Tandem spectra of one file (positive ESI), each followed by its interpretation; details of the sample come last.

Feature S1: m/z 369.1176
m/z 119.0493 | I 71 | ion C8H7O+
m/z 147.0443 | I 71 | ion C9H7O2+
m/z 175.0375 | I 374 | ion C10H7O3+
m/z 207.0643 | I 999 | ion C11H11O4+
m/z 208.0688 | I 83
m/z 351.1064 | I 191 | ion C17H19O8+
m/z 369.1199 | I 240 | ion C17H21O9+ (precursor)
Interpretation: The ion is C17H21O9+. Class: Cinnamic acids and derivatives. It comes off at 171 s.

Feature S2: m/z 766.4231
m/z 125.0696 | I 49
m/z 159.0910 | I 66 | ion C10H11N2+
m/z 185.1294 | I 43 | ion C9H17N2O2+
m/z 226.1168 | I 44
m/z 256.1432 | I 224 | ion C15H18N3O+
m/z 257.1488 | I 53
m/z 271.1739 | I 43
m/z 284.1403 | I 311
m/z 285.1405 | I 63
m/z 355.1769 | I 436
m/z 356.1808 | I 75
m/z 440.2651 | I 49
m/z 468.2609 | I 141
m/z 554.2740 | I 91
m/z 639.3668 | I 43
m/z 667.3545 | I 101 | ion C33H47N8O7+
m/z 738.4334 | I 76 | ion C37H56N9O7+
m/z 766.4247 | I 999 | ion C38H56N9O8+ (precursor)
Interpretation: C38H56N9O8+; most likely C38H55N9O8 as [M+H]+. No structure assigned. Class: Carboxylic acids and derivatives. It comes off at 255 s.

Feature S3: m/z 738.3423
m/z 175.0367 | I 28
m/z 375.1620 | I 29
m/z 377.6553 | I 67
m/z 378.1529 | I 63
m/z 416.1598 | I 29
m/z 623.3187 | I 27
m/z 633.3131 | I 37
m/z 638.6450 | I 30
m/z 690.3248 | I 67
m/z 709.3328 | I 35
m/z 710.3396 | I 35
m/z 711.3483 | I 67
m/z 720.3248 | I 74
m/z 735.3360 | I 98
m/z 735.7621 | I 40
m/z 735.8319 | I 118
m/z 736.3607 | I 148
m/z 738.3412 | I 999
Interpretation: No annotation. It comes off at 217 s.

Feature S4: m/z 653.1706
m/z 127.0391 | I 39
m/z 145.0482 | I 64 | ion C6H9O4+
m/z 163.0643 | I 33
m/z 177.0534 | I 38
m/z 187.0585 | I 47 | ion C8H11O5+
m/z 332.0508 | I 105
m/z 333.0567 | I 55
m/z 337.0986 | I 33
m/z 347.0764 | I 999 | ion C17H15O8+
m/z 348.0792 | I 140
m/z 349.0835 | I 38
m/z 653.1763 | I 95 | ion C29H33O17+ (precursor)
Interpretation: The ion is C29H33O17+. It comes off at 180 s.

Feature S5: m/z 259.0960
m/z 163.9353 | I 24
m/z 189.0188 | I 22
m/z 189.0553 | I 39 | ion C11H9O3+
m/z 200.9222 | I 33
m/z 201.0538 | I 32 | ion C12H9O3+
m/z 205.0490 | I 66 | ion C11H9O4+
m/z 213.0217 | I 19
m/z 213.0490 | I 19
m/z 217.0485 | I 82 | ion C12H9O4+
m/z 227.0734 | I 53
m/z 229.0502 | I 242 | ion C13H9O4+
m/z 229.0874 | I 45 | ion C14H13O3+
m/z 234.9393 | I 76
m/z 244.0677 | I 36
m/z 248.9392 | I 31
m/z 252.9498 | I 128
m/z 254.9576 | I 19
m/z 259.0949 | I 999 | ion C15H15O4+ (precursor)
Interpretation: The ion is C15H15O4+. It comes off at 323 s.
Candidates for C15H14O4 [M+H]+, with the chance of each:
5-Methoxyseselin, COc1cc2c(c3oc(=O)ccc13)C=CC(C)(C)O2: 0.19
Xanthoxyletin, COc1c2c(cc3oc(=O)ccc13)OC(C)(C)C=C2: 0.06
Alloxanthoxyletin, COc1cc2oc(=O)ccc2c2c1C=CC(C)(C)O2: 0.06
not listed: 0.69

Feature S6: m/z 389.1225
m/z 169.0131 | I 33 | ion C7H5O5+
m/z 175.0117 | I 27
m/z 238.0123 | I 24
m/z 248.0495 | I 20
m/z 317.0646 | I 21 | ion C16H13O7+
m/z 328.0944 | I 27
m/z 331.0753 | I 29
m/z 331.1229 | I 31
m/z 341.0684 | I 99
m/z 344.0561 | I 21
m/z 354.8735 | I 21
m/z 356.0870 | I 60
m/z 359.0748 | I 263 | ion C18H15O8+
m/z 360.0757 | I 36
m/z 370.8799 | I 21
m/z 374.0970 | I 64
m/z 387.1926 | I 98
m/z 389.1226 | I 999 | ion C20H21O8+ (precursor)
Interpretation: C20H21O8+; most likely C20H20O8 as [M+H]+. No structure assigned. Class: Flavonoids. It comes off at 359 s.
Candidates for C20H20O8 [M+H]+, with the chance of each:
5-Demethylnobiletin, COc1ccc(-c2cc(=O)c3c(O)c(OC)c(OC)c(OC)c3o2)cc1OC: 0.09
UNII-8YB4C23QVN, COc1ccc(-c2cc(=O)c3c(OC)c(OC)c(O)c(OC)c3o2)cc1OC: 0.05
4'-hydroxy-3',5,6,7,8-pentamethoxyflavone, COc1cc(-c2cc(=O)c3c(OC)c(OC)c(OC)c(OC)c3o2)ccc1O: 0.03
not listed: 0.83

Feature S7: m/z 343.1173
m/z 132.0313 | I 17
m/z 133.0652 | I 22 | ion C9H9O+
m/z 253.0831 | I 33
m/z 255.0739 | I 18
m/z 281.0797 | I 62 | ion C17H13O4+
m/z 282.0888 | I 118
m/z 285.0758 | I 76 | ion C16H13O5+
m/z 286.0760 | I 32
m/z 297.0735 | I 21 | ion C17H13O5+
m/z 299.0896 | I 50 | ion C17H15O5+
m/z 309.0791 | I 70
m/z 310.0824 | I 80
m/z 313.0719 | I 226 | ion C17H13O6+
m/z 314.0693 | I 26
m/z 325.0708 | I 17
m/z 327.0848 | I 74 | ion C18H15O6+
m/z 328.0923 | I 86
m/z 343.1169 | I 999 | ion C19H19O6+ (precursor)
Interpretation: Level 3: C19H18O6 | [M+H]+ | Scutellarein tetramethyl ether or isomer | COc1ccc(-c2cc(=O)c3c(OC)c(OC)c(OC)cc3o2)cc1 Ambiguous: zapotin (COc1cccc(OC)c1-c1cc(=O)c2c(OC)c(OC)ccc2o1) fits too. (Flavonoids). It comes off at 320 s.

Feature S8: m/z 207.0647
m/z 91.0529 | I 81 | ion C7H7+
m/z 117.0331 | I 21
m/z 119.0483 | I 259 | ion C8H7O+
m/z 132.0175 | I 44
m/z 145.0286 | I 19
m/z 147.0435 | I 454 | ion C9H7O2+
m/z 148.0473 | I 41
m/z 149.0231 | I 40 | ion C8H5O3+
m/z 157.0396 | I 37
m/z 164.0486 | I 36
m/z 175.0383 | I 599 | ion C10H7O3+
m/z 176.0416 | I 66
m/z 177.0439 | I 20
m/z 179.0692 | I 51 | ion C10H11O3+
m/z 192.0451 | I 19
m/z 207.0651 | I 999 | ion C11H11O4+ (precursor)
Interpretation: The ion is C11H11O4+. Class: Cinnamic acids and derivatives. It comes off at 170 s.

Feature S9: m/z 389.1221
m/z 231.0635 | I 22 | ion C13H11O4+
m/z 313.0721 | I 75 | ion C17H13O6+
m/z 314.0699 | I 37
m/z 316.0594 | I 25
m/z 328.0984 | I 28
m/z 329.0659 | I 24 | ion C17H13O7+
m/z 331.0773 | I 62
m/z 344.0531 | I 53
m/z 346.8831 | I 25
m/z 349.1454 | I 44
m/z 359.0765 | I 497 | ion C18H15O8+
m/z 360.0808 | I 37
m/z 368.8465 | I 26
m/z 371.0997 | I 24
m/z 374.1031 | I 81
m/z 375.1061 | I 41 | ion C19H19O8+
m/z 377.9856 | I 25
m/z 389.1223 | I 999 | ion C20H21O8+ (precursor)
Interpretation: C20H21O8+; most likely C20H20O8 as [M+H]+. No structure assigned. Class: Flavonoids. It comes off at 275 s.

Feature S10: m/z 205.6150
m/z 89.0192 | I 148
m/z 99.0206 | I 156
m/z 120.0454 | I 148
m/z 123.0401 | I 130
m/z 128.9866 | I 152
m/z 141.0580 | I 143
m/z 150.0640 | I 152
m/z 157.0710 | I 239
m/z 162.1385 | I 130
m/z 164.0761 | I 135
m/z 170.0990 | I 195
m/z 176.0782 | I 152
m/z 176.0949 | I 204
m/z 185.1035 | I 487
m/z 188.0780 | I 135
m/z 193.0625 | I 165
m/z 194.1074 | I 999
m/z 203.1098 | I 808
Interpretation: Unknown. It comes off at 268 s.

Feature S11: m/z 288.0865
m/z 184.0368 | I 34
m/z 188.0743 | I 26
m/z 216.0672 | I 32
m/z 229.0859 | I 47 | ion C14H13O3+
m/z 230.0476 | I 37
m/z 244.0596 | I 30
m/z 245.0742 | I 40
m/z 266.0691 | I 34
m/z 273.0635 | I 855
m/z 274.0674 | I 70
m/z 275.0704 | I 29
m/z 288.0878 | I 999 | ion C15H14NO5+ (precursor)
Interpretation: C15H14NO5+; most likely C15H13NO5 as [M+H]+. No structure assigned. It comes off at 252 s.

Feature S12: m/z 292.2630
m/z 117.9992 | I 38
m/z 123.1004 | I 41
m/z 131.0001 | I 38
m/z 160.9950 | I 59
m/z 162.1275 | I 171 | ion C11H16N+
m/z 177.1567 | I 44
m/z 178.0709 | I 38
m/z 178.1530 | I 45
m/z 187.1452 | I 42
m/z 226.9505 | I 47
m/z 251.0700 | I 225
m/z 252.0709 | I 79
m/z 271.9476 | I 51
m/z 274.2541 | I 654 | ion C19H32N+
m/z 275.2553 | I 130
m/z 283.0755 | I 39
m/z 290.0702 | I 38
m/z 292.2634 | I 999 | ion C19H34NO+ (precursor)
Interpretation: The ion is C19H34NO+. It comes off at 287 s.

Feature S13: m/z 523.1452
m/z 147.0429 | I 53 | ion C9H7O2+
m/z 175.0390 | I 203 | ion C10H7O3+
m/z 207.0648 | I 999 | ion C11H11O4+
m/z 208.0687 | I 64
m/z 351.1096 | I 60 | ion C17H19O8+
m/z 369.1180 | I 147 | ion C17H21O9+
m/z 370.1164 | I 38
Interpretation: C24H27O13+; most likely C24H26O13 as [M+H]+. No structure assigned. Class: Organooxygen compounds. It comes off at 184 s.

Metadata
Species: Citrus sinensis
Acquired on: maXis 4G
Preparation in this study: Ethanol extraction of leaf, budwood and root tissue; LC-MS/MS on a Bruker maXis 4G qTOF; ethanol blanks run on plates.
Setting: orchard grove
Strain: Hamlin scion
Material: Budwood
Disease rating: 3
Health: Sick
Extract: ethanol
Genotype: rootstock Swingle
Study: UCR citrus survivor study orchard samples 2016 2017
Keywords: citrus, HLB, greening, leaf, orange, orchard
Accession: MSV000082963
